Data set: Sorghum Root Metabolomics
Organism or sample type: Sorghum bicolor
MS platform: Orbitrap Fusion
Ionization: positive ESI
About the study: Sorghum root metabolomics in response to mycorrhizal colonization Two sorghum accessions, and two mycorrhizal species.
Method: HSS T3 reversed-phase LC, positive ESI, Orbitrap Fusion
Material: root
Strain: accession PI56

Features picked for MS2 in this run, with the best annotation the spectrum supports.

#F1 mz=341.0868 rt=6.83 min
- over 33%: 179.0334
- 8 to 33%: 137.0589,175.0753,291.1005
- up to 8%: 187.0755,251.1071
Ion C15H17O9+, likely [M+H]+ of C15H16O9; structure open.
Chance of each structure for C15H16O9 [M+H]+: 0.30 Esculin, O=c1ccc2cc(OC3OC(CO)C(O)C(O)C3O)c(O)cc2o1; 0.05 Daphnin, O=c1ccc2ccc(OC3OC(CO)C(O)C(O)C3O)c(O)c2o1; 0.03 Cichoriin, O=c1ccc2cc(O)c(OC3OC(CO)C(O)C(O)C3O)cc2o1; 0.62 other

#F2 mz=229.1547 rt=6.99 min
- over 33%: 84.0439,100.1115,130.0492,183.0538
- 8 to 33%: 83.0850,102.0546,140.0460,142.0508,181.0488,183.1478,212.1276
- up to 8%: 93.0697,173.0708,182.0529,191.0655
Fragment formulas: 130.0492 C5H8NO3+, 100.1115 C6H14N+, 84.0439 C4H6NO+. Ion C11H21N2O3+, likely [M+H]+ of C11H20N2O3; structure open.
Chance of each structure for C11H20N2O3 [M+H]+: 0.21 2-amino-5-(cyclohexylamino)-5-oxopentanoic acid, NC(CCC(=O)NC1CCCCC1)C(=O)O; 0.79 other

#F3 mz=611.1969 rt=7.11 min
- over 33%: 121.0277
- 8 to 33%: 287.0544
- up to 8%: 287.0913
Main product ions: 287.0544 C15H11O6+, 121.0277 C7H5O2+. Composition C28H35O15+; not identified further.

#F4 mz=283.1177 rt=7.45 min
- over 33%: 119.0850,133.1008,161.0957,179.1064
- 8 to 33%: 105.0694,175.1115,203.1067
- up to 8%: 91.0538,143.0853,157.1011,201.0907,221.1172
Composition C14H19O6+; not identified further.

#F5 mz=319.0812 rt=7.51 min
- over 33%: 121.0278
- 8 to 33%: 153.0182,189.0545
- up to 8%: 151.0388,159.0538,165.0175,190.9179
Ion C16H15O7+, likely [M+H]+ of C16H14O7; structure open.

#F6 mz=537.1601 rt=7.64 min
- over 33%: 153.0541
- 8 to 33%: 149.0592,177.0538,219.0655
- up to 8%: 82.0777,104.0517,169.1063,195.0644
Composition C25H29O13+; not identified further.

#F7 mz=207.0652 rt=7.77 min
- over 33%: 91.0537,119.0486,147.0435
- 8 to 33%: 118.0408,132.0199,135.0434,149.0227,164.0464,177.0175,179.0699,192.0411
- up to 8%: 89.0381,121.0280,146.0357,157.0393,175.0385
Characteristic ions: 147.0435 coumaroyl acylium, 91.0537 benzyl/tropylium. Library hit: Sinapic acid; C11H12O5; [M+H-H2O]+; O(C)c1cc(C=CC(=O)O)cc(OC)c1O. No standard was run, so an isomer is possible.

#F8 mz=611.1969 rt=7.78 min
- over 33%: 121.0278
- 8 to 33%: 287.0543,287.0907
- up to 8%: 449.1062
Composition C28H35O15+; not identified further.

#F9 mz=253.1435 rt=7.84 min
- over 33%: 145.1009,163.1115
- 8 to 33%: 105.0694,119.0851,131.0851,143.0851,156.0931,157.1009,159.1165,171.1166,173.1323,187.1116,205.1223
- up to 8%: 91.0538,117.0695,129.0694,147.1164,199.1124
Ion C14H21O4+, likely [M+H]+ of C14H20O4; structure open.

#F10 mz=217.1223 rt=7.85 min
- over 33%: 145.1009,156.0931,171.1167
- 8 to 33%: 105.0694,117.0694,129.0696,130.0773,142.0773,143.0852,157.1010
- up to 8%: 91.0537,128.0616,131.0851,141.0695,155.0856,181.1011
Composition C14H17O2+; not identified further.

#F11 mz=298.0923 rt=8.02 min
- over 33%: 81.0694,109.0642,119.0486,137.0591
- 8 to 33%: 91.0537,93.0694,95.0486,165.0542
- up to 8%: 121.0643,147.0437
Composition C13H16NO7+; not identified further. Class: Carboxylic acids and derivatives.

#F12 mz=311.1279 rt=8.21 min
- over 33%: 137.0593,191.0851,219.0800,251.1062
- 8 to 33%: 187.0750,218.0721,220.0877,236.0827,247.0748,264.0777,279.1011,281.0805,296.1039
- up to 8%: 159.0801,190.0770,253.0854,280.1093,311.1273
Composition C19H19O4+; not identified further.

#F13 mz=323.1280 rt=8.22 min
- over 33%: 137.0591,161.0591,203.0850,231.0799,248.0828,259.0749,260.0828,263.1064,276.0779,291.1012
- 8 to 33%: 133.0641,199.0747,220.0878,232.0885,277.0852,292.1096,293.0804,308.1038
Peaks explained: 291.1012 C19H15O3+, 231.0799 C17H11O+. Composition C20H19O4+; not identified further.

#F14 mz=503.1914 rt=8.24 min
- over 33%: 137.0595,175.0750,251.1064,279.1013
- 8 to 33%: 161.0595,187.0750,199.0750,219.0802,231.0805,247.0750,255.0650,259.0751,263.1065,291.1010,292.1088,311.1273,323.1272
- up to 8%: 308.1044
Peaks explained: 251.1064 C17H15O2+, 137.0595 C8H9O2+. Composition C26H31O10+; not identified further.

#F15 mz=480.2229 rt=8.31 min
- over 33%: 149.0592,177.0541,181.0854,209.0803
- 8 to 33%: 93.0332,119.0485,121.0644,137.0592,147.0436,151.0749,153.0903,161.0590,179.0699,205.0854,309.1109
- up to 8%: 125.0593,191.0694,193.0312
Assigned ions: 209.0803 C11H13O4+, 177.0541 C10H9O3+, 149.0592 C9H9O2+. Ion C24H34NO9+, likely [M+NH4]+ of C24H30O9; structure open.

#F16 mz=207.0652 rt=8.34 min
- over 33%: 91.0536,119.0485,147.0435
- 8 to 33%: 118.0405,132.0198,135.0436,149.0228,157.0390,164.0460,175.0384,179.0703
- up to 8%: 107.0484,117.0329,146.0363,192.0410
Composition C11H11O4+; not identified further. Class: Cinnamic acids and derivatives.

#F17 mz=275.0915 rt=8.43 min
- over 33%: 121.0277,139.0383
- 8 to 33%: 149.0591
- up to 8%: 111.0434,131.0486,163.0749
Fragment formulas: 149.0591 C9H9O2+, 139.0383 C7H7O3+, 121.0277 C7H5O2+, 111.0434 C6H7O2+. [M+H]+, C15H14O5, c1(O)ccc(C2Oc3cc(O)cc(O)c3CC2O)cc1, Afzelechin [level 2] A positional isomer or stereoisomer could give the same spectrum.

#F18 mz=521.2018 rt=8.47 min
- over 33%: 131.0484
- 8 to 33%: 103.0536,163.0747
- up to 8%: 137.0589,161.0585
Composition C26H33O11+; not identified further.

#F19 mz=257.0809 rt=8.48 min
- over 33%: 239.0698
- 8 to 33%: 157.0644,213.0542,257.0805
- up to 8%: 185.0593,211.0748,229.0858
Main product ions: 239.0698 C15H11O3+, 229.0858 C14H13O3+, 213.0542 C13H9O3+, 211.0748 C14H11O2+, 185.0593 C12H9O2+, 157.0644 C11H9O+. Composition C15H13O4+; not identified further.

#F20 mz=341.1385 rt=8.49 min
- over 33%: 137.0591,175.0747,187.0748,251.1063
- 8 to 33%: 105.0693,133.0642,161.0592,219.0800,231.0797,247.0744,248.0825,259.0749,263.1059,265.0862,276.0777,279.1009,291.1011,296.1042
Composition C20H21O5+; not identified further.

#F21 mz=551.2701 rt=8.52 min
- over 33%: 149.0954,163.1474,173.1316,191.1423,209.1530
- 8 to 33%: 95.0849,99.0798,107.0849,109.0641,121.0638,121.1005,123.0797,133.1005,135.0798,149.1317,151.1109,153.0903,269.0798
Composition C25H43O13+; not identified further.

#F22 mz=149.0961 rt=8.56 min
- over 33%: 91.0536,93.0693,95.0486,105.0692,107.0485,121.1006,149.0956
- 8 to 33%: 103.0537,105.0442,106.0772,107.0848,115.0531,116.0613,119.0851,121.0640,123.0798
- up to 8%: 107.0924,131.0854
Peaks explained: 107.0485 C7H7O+, 105.0692 C8H9+, 93.0693 C7H9+, 91.0536 C7H7+. Composition C10H13O+; not identified further.

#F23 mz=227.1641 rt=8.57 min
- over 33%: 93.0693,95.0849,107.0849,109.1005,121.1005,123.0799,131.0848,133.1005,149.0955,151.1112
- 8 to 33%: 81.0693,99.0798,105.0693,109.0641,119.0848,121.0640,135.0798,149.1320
Ion C13H23O3+, likely [M+H]+ of C13H22O3; structure open.

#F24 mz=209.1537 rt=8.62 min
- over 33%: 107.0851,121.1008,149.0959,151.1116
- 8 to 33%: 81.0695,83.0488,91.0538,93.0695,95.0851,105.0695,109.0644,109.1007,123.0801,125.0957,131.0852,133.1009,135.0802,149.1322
Fragments: 149.0959 C10H13O+, 107.0851 C8H11+. Composition C13H21O2+; not identified further.

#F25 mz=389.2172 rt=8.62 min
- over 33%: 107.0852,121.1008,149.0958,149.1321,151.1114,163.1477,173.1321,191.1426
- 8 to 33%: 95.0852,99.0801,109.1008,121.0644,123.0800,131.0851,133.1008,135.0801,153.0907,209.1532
Fragment formulas: 191.1426 C13H19O+, 149.0958 C10H13O+. Ion C19H33O8+, likely [M+H]+ of C19H32O8; structure open.

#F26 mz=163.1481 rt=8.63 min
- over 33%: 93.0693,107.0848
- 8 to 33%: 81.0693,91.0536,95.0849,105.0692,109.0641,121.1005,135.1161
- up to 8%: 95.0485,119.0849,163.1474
Assigned ions: 107.0848 C8H11+, 93.0693 C7H9+, 91.0536 C7H7+. Composition C12H19+; not identified further. Co-elutes with F25, which gives this ion as a fragment: possibly formed in the source.

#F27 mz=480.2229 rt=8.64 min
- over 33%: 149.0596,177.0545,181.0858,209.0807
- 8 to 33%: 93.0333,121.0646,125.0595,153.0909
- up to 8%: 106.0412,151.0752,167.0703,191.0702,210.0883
Peaks explained: 209.0807 C11H13O4+, 177.0545 C10H9O3+. Ion C24H34NO9+, likely [M+NH4]+ of C24H30O9; structure open.

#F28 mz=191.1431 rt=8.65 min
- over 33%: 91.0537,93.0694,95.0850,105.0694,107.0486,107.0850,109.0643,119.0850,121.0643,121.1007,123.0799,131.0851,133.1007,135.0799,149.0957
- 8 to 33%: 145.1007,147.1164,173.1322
Fragment formulas: 121.1007 C9H13+, 121.0643 C8H9O+, 107.0850 C8H11+, 105.0694 C8H9+. Composition C13H19O+; not identified further.

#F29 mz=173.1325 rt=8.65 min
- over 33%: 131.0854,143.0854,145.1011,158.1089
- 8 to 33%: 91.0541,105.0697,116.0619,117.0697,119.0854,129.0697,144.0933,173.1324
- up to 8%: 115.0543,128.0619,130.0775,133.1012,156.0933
Peaks explained: 145.1011 C11H13+, 143.0854 C11H11+, 131.0854 C10H11+, 129.0697 C10H9+, 119.0854 C9H11+, 91.0541 C7H7+. Composition C13H17+; not identified further.
